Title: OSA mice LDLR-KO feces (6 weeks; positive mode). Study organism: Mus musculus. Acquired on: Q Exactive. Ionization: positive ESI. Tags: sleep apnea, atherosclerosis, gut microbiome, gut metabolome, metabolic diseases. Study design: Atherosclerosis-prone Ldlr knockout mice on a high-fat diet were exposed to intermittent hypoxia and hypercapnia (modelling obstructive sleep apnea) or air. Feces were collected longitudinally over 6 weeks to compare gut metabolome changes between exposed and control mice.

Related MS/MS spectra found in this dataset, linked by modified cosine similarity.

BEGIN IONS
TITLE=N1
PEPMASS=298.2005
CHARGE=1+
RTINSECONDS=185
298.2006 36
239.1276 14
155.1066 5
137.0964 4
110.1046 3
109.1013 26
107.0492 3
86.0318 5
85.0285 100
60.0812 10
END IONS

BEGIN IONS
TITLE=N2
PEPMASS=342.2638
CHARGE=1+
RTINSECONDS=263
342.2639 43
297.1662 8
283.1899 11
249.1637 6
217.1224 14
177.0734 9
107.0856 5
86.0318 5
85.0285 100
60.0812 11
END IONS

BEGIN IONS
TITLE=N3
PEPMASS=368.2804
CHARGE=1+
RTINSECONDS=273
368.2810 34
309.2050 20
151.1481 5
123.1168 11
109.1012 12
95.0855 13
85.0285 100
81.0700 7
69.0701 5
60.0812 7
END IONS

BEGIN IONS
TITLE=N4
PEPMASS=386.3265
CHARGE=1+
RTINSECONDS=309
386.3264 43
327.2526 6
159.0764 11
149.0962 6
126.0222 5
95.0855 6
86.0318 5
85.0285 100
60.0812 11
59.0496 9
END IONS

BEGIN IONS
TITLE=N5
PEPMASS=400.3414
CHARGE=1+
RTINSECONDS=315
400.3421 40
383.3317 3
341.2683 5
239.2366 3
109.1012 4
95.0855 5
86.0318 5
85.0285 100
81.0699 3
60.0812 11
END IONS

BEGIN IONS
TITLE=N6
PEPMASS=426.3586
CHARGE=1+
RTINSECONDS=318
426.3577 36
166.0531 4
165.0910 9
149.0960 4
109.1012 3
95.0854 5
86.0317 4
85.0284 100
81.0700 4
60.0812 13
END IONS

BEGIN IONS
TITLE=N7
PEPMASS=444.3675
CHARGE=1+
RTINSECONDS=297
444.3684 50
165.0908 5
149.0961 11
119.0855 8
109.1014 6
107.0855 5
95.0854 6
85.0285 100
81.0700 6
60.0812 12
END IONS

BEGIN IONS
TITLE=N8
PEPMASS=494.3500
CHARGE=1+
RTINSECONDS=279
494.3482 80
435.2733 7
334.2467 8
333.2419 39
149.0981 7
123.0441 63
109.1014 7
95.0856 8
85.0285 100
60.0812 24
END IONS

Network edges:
N6 - N4: 40.0321 (+C3H4)
N6 - N5: 26.0172 (+C2H2)
N7 - N6: 18.0088 (+H2O)
N8 - N6: 67.9914 (+C3O2)
N5 - N3: 32.0610 (+C2H8)
N5 - N1: 102.1409 (+C7H18)
N5 - N2: 58.0776 (+C4H10)

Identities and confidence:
N4: Peaks explained: 85.0285 C4H5O2+, 60.0812 C3H10N+, 59.0496 C3H7O+. acylcarnitine; CAR 15:0; C22H43NO4; [M+H]+. The spectrum gives chain length, not branching or attachment site.
N6: The ion is C25H48NO4+. Likely class: Fatty Acyls.
N5: The ion is C23H46NO4+. Likely class: Fatty Acyls.
N7: CAR 18:0;O, C25H49NO5, [M+H]+; acylcarnitine by its class-specific fragments. Only the carbons, unsaturation and extra oxygens of the chain are known.
N8: Fragment formulas: 435.2733 C25H39O6+, 333.2419 C21H33O3+, 123.0441 C7H7O2+, 95.0856 C7H11+, 85.0285 C4H5O2+, 60.0812 C3H10N+. acylcarnitine; CAR 21:4;O2; C28H47NO6; [M+H]+. Only the carbons, unsaturation and extra oxygens of the chain are known.
N3: Fragments: 309.2050 C18H29O4+, 85.0285 C4H5O2+. CAR 14:2, C21H37NO4, [M+H]+; acylcarnitine by its class-specific fragments. The chain is known only by its carbons and double bonds.
N1: Peaks explained: 239.1276 C13H19O4+, 109.1013 C8H13+, 85.0285 C4H5O2+, 60.0812 C3H10N+. [M+H]+ of CAR 9:2, C16H27NO4 (rule-based lipid annotation). Double-bond position and branching are not determined.
N2: acylcarnitine; CAR 12:1; C19H35NO4; [M+H]+. Double-bond position and branching are not determined.
